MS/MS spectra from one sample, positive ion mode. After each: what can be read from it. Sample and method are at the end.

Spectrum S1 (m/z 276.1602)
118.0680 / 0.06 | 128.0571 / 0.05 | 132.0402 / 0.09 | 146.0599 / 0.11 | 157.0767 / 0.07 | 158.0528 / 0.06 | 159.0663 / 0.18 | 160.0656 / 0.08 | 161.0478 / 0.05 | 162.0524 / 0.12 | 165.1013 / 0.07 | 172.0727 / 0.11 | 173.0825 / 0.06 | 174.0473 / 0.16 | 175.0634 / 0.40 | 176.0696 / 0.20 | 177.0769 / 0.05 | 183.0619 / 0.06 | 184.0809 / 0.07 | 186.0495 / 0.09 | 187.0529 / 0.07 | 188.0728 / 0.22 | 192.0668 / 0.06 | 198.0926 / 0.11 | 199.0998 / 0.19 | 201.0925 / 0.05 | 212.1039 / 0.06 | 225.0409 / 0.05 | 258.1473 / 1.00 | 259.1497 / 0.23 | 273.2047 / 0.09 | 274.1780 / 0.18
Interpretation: The ion is C16H22NO3+. (p = 0.92). RT 3.4 min.
Peak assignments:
  m/z 146.0599 C9H8NO+
  m/z 188.0728 C11H10NO2+ loss of C5H12O
  m/z 192.0668 C10H10NO3+ loss of C6H12
  m/z 198.0926 C13H12NO+ loss of C3H10O2
  m/z 201.0925 C13H13O2+ loss of C3H9NO
  m/z 258.1473 C16H20NO2+ loss of H2O

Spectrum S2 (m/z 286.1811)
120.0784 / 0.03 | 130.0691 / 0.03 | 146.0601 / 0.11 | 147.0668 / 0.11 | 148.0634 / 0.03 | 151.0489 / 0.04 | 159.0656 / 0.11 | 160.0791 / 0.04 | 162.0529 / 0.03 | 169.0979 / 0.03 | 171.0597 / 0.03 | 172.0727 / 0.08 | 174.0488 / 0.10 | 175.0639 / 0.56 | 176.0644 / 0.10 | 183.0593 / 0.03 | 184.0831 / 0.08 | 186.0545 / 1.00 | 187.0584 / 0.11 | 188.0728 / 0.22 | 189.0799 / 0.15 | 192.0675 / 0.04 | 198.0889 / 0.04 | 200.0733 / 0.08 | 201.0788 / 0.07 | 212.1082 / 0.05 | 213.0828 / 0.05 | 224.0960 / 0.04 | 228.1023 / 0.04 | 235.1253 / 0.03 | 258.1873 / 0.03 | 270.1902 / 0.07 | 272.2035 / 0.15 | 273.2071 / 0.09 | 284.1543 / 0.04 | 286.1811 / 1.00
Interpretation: Ion C18H24NO2+, likely [M+H]+ of C18H23NO2; structure open. Likely class: Quinolines and derivatives. (p = 0.92). RT 6.3 min.
Peak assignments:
  m/z 146.0601 C9H8NO+
  m/z 186.0545 C11H8NO2+
  m/z 188.0728 C11H10NO2+ loss of C7H14
  m/z 212.1082 C14H14NO+ loss of C4H10O
  m/z 286.1811 precursor
Possible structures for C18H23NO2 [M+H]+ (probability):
  1-hydroxy-2-(non-1-en-1-yl)quinolin-4-one, CCCCCCCC=Cc1cc(=O)c2ccccc2n1O, p=0.30
  CCCCCCCC=Cc1[nH]c2ccccc2c(=O)c1O (in silico), p=0.07
  not listed, p=0.63

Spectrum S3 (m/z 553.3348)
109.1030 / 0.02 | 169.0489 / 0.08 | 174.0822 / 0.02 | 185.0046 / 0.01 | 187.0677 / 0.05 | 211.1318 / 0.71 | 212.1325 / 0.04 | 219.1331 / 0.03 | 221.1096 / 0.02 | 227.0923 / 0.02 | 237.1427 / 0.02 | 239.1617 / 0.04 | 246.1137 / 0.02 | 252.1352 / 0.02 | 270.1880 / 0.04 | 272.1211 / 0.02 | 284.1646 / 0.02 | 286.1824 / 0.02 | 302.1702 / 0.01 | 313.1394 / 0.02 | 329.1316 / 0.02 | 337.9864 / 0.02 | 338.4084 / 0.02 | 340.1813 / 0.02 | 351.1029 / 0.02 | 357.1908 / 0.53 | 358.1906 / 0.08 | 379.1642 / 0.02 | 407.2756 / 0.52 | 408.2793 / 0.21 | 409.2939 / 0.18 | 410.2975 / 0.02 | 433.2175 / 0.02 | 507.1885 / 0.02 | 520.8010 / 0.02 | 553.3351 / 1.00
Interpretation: Ion C28H50NaO9+, likely [M+Na]+ of C28H50O9; structure open. Likely class: Fatty Acyls. (p = 0.95). RT 5.6 min.
Peak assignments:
  m/z 219.1331 C12H20NaO2+
  m/z 407.2756 C22H40NaO5+
  m/z 553.3351 precursor
Possible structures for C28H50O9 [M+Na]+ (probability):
  CCCCCCC=CCC(CC(=O)OC(CCCCCCC)CC(=O)O)OC1OC(C)C(O)C(O)C1O, p=0.12
  CCCCCCCC=CC(CC(=O)O)OC(=O)CC(CCCCCCC)OC1OC(C)C(O)C(O)C1O (in silico), p=0.11
  not listed, p=0.77

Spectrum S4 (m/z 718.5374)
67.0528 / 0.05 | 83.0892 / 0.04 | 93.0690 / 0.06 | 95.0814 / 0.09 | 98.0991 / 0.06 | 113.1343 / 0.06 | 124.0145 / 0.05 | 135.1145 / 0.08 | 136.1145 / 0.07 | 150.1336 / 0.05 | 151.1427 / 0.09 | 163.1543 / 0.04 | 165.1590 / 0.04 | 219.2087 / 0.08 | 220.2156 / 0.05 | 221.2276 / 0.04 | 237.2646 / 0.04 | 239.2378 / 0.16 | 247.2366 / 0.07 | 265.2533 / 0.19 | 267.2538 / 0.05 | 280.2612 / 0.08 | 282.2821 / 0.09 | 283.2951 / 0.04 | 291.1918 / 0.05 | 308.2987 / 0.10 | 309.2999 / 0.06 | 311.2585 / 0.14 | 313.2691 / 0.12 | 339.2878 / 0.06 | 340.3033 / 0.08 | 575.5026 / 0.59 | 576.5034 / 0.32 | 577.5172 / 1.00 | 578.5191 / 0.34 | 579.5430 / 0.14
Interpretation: The ion is C39H77NO8P+. (p = 0.99). RT 6.3 min.
Peak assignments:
  m/z 67.0528 C5H7+
  m/z 93.0690 C7H9+
  m/z 113.1343 C8H17+
  m/z 124.0145 C2H7NO3P+
  m/z 219.2087 C16H27+
  m/z 221.2276 C16H29+
  m/z 239.2378 C16H31O+
  m/z 265.2533 C18H33O+
  m/z 280.2612 C18H34NO+
  m/z 282.2821 C18H36NO+
  m/z 311.2585 C19H35O3+
  m/z 339.2878 C21H39O3+
  m/z 340.3033 C24H38N+
  m/z 575.5026 C37H67O4+
  m/z 577.5172 C37H69O4+

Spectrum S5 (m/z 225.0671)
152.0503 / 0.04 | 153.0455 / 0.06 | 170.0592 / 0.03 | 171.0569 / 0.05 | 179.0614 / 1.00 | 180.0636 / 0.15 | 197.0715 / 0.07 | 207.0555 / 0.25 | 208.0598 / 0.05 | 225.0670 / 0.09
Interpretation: Best structure, with high confidence: phenazine-1-carboxylic acid, O=C(O)c1cccc2nc3ccccc3nc12 (C13H8N2O2, [M+H]+). Likely class: Diazanaphthalenes. (p = 0.95). RT 3.4 min.
Peak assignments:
  m/z 171.0569 C10H7N2O+ loss of C3H2O
  m/z 179.0614 C12H7N2+ loss of CH2O2
  m/z 197.0715 C12H9N2O+ loss of CO
  m/z 207.0555 C13H7N2O+ loss of H2O
  m/z 225.0670 precursor
Possible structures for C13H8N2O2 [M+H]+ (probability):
  phenazine-1-carboxylic acid, O=C(O)c1cccc2nc3ccccc3nc12, p=0.95
  not listed, p=0.05

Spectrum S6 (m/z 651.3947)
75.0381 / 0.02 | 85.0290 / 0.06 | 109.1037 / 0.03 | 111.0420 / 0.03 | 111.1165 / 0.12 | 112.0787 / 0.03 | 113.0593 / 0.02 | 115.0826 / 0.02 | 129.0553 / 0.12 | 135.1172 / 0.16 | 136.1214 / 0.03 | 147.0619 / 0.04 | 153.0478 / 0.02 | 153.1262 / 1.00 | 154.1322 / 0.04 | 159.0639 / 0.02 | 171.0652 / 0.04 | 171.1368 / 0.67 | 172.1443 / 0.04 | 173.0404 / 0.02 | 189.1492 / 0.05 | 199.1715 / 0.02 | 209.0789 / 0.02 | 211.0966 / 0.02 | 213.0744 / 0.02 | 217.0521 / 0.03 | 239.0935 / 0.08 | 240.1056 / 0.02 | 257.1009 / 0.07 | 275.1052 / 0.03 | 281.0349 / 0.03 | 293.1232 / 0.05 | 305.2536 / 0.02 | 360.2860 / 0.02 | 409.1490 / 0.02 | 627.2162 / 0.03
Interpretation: The ion is C32H59O13+. (p = 1.00). RT 4.8 min.
Peak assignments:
  m/z 85.0290 C4H5O2+
  m/z 111.1165 C8H15+
  m/z 129.0553 C6H9O3+
  m/z 135.1172 C10H15+
  m/z 153.1262 C10H17O+
  m/z 171.1368 C10H19O2+
  m/z 189.1492 C10H21O3+
  m/z 239.0935 C12H15O5+
  m/z 257.1009 C12H17O6+
  m/z 293.1232 C12H21O8+

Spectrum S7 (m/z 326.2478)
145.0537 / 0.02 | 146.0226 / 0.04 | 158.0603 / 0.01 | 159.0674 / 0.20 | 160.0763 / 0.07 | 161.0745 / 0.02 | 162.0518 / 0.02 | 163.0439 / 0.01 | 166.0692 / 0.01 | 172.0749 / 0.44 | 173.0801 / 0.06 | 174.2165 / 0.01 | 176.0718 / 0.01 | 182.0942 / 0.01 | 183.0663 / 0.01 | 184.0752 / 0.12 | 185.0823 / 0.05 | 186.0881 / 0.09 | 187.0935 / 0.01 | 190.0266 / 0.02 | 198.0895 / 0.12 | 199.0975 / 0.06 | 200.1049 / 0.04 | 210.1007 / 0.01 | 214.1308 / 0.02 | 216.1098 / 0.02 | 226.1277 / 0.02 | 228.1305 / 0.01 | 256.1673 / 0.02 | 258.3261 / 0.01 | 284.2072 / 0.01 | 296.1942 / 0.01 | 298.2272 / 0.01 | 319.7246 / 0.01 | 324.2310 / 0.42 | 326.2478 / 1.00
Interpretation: Ion C22H32NO+, likely [M+H]+ of C22H31NO; structure open. Likely class: Quinolines and derivatives. (p = 0.93). RT 5.2 min.
Peak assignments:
  m/z 160.0763 C10H10NO+
  m/z 172.0749 C11H10NO+
  m/z 184.0752 C12H10NO+
  m/z 198.0895 C13H12NO+
  m/z 200.1049 C13H14NO+
  m/z 256.1673 C17H22NO+ loss of C5H10
  m/z 326.2478 precursor
Possible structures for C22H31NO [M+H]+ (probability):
  2-[(E)-tridec-4-enyl]-1H-quinolin-4-one, CCCCCCCCC=CCCCc1cc(=O)c2ccccc2[nH]1, p=0.30
  not listed, p=0.70

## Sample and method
Organism: Pseudomonas aeruginosa
MS platform: microTOF LC
Extract: ethyl acetate/methanol
Genotype: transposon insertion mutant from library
Strain: PA14
Data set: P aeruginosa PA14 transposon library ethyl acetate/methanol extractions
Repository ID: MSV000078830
